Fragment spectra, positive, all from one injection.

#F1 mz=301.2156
91.9117:5 109.1011:32[C8H13+] 123.1169:36[C9H15+] 131.0858:7[C10H11+] 133.1011:35[C10H13+] 147.1169:6[C11H15+] 171.8672:5 173.1325:10[C13H17+] 178.9224:5 199.1475:9[C15H19+] 255.2106:20[C19H27+ loss of CH2O2] 301.2152:100[precursor]
Annotation: The ion is C20H29O2+. RT = 413 s

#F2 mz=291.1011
130.9361:2 138.0093:2 165.9331:3 203.0853:5[C16H11+ loss of C3H4O3] 231.0804:23[C17H11O+ loss of C2H4O2] 232.0879:5[C17H12O+•] 248.0825:15[C17H12O2+•] 259.0754:25[C18H11O2+ loss of CH4O] 260.0826:44[C18H12O2+•] 261.0860:3 263.1062:12[C18H15O2+ loss of CO] 274.1072:2 276.0780:14[C18H12O3+•] 291.1010:100[precursor]
Annotation: The ion is C19H15O3+. RT = 317 s

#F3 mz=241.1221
91.0542:22[C7H7+] 103.0541:2[C8H7+] 105.0698:8[C8H9+] 111.0441:17[C6H7O2+] 113.0596:3[C6H9O2+] 115.0541:6[C9H7+] 117.0698:51[C9H9+] 121.0639:1 129.0697:16[C10H9+] 131.0855:1 135.0803:2[C9H11O+] 137.0592:3[C8H9O2+] 141.0692:2 143.0856:7[C11H11+ loss of C5H6O2] 147.1179:2 149.0596:2[C9H9O2+ loss of C7H8] 166.0777:2 171.1172:1 173.1329:5 179.0860:2 181.1009:8[C14H13+ loss of C2H4O2] 183.0812:2 185.1325:2[C14H17+ loss of C2O2] 194.0728:7[C14H10O+•] 195.0793:2 199.1483:3 209.0961:9[C15H13O+ loss of CH4O] 213.1272:2 226.0799:2 226.0984:13[C15H14O2+•] 241.1221:100[precursor]
Annotation: The ion is C16H17O2+. RT = 392 s

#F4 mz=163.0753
71.9295:2 72.9373:22 90.0842:2 90.9478:9 103.0541:43[C8H7+ loss of C2H4O2] 103.9176:2 107.0855:4[C8H11+ loss of C2O2] 113.9636:75 116.9659:3 131.0490:100[C9H7O+ loss of CH4O] 131.9742:22 135.0439:15[C8H7O2+ loss of C2H4] 140.0295:4 140.9730:2 145.0284:4 163.0751:25[precursor]
Annotation: The ion is C10H11O2+. RT = 329 s.
Ranked candidates for C10H12O3 [M+H-H2O]+: Coniferyl alcohol, COc1cc(C=CCO)ccc1O (0.21); not listed (0.79)

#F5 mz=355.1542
52.9995:6 73.0289:6[C3H5O2+] 165.0185:96[C8H5O4+] 178.1764:8 183.0289:100[C8H7O5+] 205.2405:6 235.0962:36[C13H15O4+] 285.0752:71[C16H13O5+ loss of C5H10] 318.7977:8
Annotation: The ion is C21H23O5+. Likely class: Flavonoids. RT = 404 s

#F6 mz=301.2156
51.0550:5 55.0099:5 100.9710:6 109.1009:38[C8H13+] 114.9811:6 123.1169:56[C9H15+] 133.1014:7[C10H13+] 147.1174:8[C11H15+] 191.1062:8[C12H15O2+] 193.1225:14[C12H17O2+] 217.1238:8 232.0091:6 255.2121:19 301.2164:100[precursor]
Annotation: The ion is C20H29O2+. RT = 374 s.
Ranked candidates for C20H28O2 [M+H]+: Grandiflorenic acid, C=C1CC23CCC4C(C)(C(=O)O)CCCC4(C)C2=CCC1C3 (0.12); C=C(C)C1=CC2=CCC3C(C)(C(=O)O)CCCC3(C)C2CC1 (0.12); C=CC1=C2C=CC3C(C)(C(=O)O)CCCC3(C)C2CCC1C (0.07); C=C1CC2C1CC=C1C2CCC2C(C)(C(=O)O)CCCC12C (0.03); not listed (0.66)

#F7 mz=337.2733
55.0547:25[C4H7+] 57.0339:18[C3H5O+] 67.0545:40[C5H7+] 69.0702:46[C5H9+] 71.0858:4[C5H11+] 79.0543:7[C6H7+] 81.0700:70[C6H9+] 83.0858:18[C6H11+] 91.0541:7[C7H7+] 93.0700:22[C7H9+] 95.0855:44[C7H11+] 97.0647:5[C6H9O+] 97.1012:9[C7H13+] 107.0854:5[C8H11+] 109.1009:34[C8H13+] 119.0852:5[C9H11+] 121.1014:8[C9H13+] 123.1173:7[C9H15+] 133.1015:9[C10H13+] 254.1334:4 337.2730:100[precursor]
Annotation: The ion is C21H37O3+. RT = 343 s

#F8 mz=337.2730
55.0547:22[C4H7+] 57.0339:27[C3H5O+] 67.0545:52[C5H7+] 69.0701:39[C5H9+] 79.0541:7[C6H7+] 81.0700:86[C6H9+] 83.0857:42[C6H11+] 93.0698:13[C7H9+] 95.0855:74[C7H11+] 97.1010:25[C7H13+] 105.0703:7[C8H9+] 107.0856:12[C8H11+] 109.1012:40[C8H13+] 119.0852:7[C9H11+] 121.1008:24[C9H13+] 123.1168:13[C9H15+] 135.1170:9[C10H15+] 137.1326:8[C10H17+] 147.1166:6[C11H15+] 149.1323:7[C11H17+] 151.1488:7[C11H19+] 163.1476:6[C12H19+] 248.0089:7 256.2217:5 263.2368:23[C18H31O+ loss of C3H6O2] 337.2729:100[precursor]
Annotation: The ion is C21H37O3+. RT = 439 s

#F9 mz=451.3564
95.0854:30[C7H11+] 105.0703:10[C8H9+] 109.1012:11[C8H13+] 119.0856:13[C9H11+] 133.1013:10[C10H13+] 145.1013:16[C11H13+] 147.1166:13[C11H15+] 159.1166:13[C12H15+] 161.1330:6[C12H17+] 173.1319:8[C13H17+] 175.1486:29[C13H19+] 187.1481:35[C14H19+] 189.1637:51[C14H21+] 191.1803:10[C14H23+] 196.8341:6 201.1638:100[C15H21+] 203.1796:44[C15H23+] 215.1801:27[C16H23+] 217.1950:7[C16H25+] 229.1949:13[C17H25+] 243.2106:8[C18H27+] 313.3065:9 391.3358:45[C29H43+ loss of C2H4O2] 423.4374:7 451.3568:41[precursor]
Annotation: The ion is C31H47O2+. RT = 541 s

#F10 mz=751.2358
103.0540:10[C8H7+] 105.0699:3 109.0612:1 131.0491:100[C9H7O+] 133.0648:7[C9H9O+] 145.0282:7[C9H5O2+] 147.0439:9[C9H7O2+] 161.0597:21[C10H9O2+] 163.0754:25[C10H11O2+] 177.0545:43[C10H9O3+] 179.0698:3 185.0570:13[C10H10NaO2+] 199.0362:2 201.0513:10[C10H10NaO3+] 291.1016:3 395.1079:3 407.1593:2 429.8742:2 518.5621:2 557.1816:2 576.5372:1
Annotation: Likely formula C40H40O13 ([M+Na]+, ion C40H40NaO13+). RT = 334 s.
Ranked candidates for C40H40O13 [M+Na]+: COc1cc(C=CC(=O)OCC=Cc2ccc(OC(COC(=O)C=Cc3ccc(O)c(OC)c3)C(O)c3ccc(O)c(OC)c3)c(OC)c2)ccc1O (in silico) (0.19); not listed (0.81)

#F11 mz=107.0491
53.0391:15[C4H5+ loss of C3H2O] 56.9653:10 64.9275:2 79.0544:54[C6H7+ loss of CO] 91.0541:15 95.0490:15 105.0696:5 107.0491:100[precursor]
Annotation: The ion is C7H7O+. RT = 378 s

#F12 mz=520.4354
57.0702:11[C4H9+] 71.0856:7[C5H11+] 107.0495:6[C7H7O+] 149.0597:12[C9H9O2+] 177.0545:100[C10H9O3+] 233.1169:7[C14H17O3+] 269.9618:6
Annotation: Likely formula C32H54O4 ([M+NH4]+, ion C32H58NO4+). RT = 605 s

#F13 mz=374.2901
57.0049:3 57.9344:3 72.0447:40[C3H6NO+] 81.0701:4[C6H9+] 88.0392:7[C3H6NO2+] 90.0549:4 95.0855:6[C7H11+] 118.0498:100[C4H8NO3+] 147.0438:17[C9H7O2+] 148.0472:9 177.0545:22 178.0580:19 338.2679:8[C20H36NO3+ loss of 2 H2O] 356.2800:9[C20H38NO4+ loss of H2O] 374.2885:37[precursor]
Annotation: Likely formula C20H39NO5 ([M+H]+, ion C20H40NO5+). RT = 332 s

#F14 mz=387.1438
69.0915:4 84.0468:5 111.0607:4 123.0440:10[C7H7O2+] 183.0285:8[C8H7O5+] 193.0859:19[C11H13O3+] 214.1950:5 282.9585:5 312.2325:5 325.1431:100[C20H21O4+ loss of CH2O3] 326.1463:7 351.1230:24[C21H19O5+ loss of 2 H2O] 369.1320:69[C21H21O6+ loss of H2O] 387.1434:9[precursor]
Annotation: Likely formula C21H22O7 ([M+H]+, ion C21H23O7+). RT = 341 s.
Ranked candidates for C21H22O7 [M+H]+: COc1c(C=CC(C)(O)CO)ccc2c1C(=O)OCc1cc(C)cc(O)c1O2 (0.08); Pestalotiollide A, C=C(C)C(O)C(O)c1ccc2c(c1OC)C(=O)OCc1cc(C)cc(O)c1O2 (0.07); not listed (0.85)

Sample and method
Sample origin: Mus musculus
Mass spectrometer: Q Exactive
Preparation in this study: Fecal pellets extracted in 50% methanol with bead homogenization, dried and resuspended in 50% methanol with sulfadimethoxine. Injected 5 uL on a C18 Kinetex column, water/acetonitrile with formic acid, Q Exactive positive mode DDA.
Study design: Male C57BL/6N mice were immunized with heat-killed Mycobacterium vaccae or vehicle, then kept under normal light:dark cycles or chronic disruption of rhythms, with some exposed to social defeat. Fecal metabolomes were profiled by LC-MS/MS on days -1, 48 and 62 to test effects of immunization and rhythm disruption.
Sample metadata: strain: C57BL/6N; latitude and longitude as deposited: 40.10 N, 107.25 W; setting: chronic disruption of rhythms; material: feces; treatment: heat-killed Mycobacterium vaccae immunization (vs vehicle); method: C18 reverse phase, positive mode, Q Exactive; time: day -1; social defeat: SD
Data set: ONR Primary - Stool
Tags: GNPS, stool, sleep, metabolomics
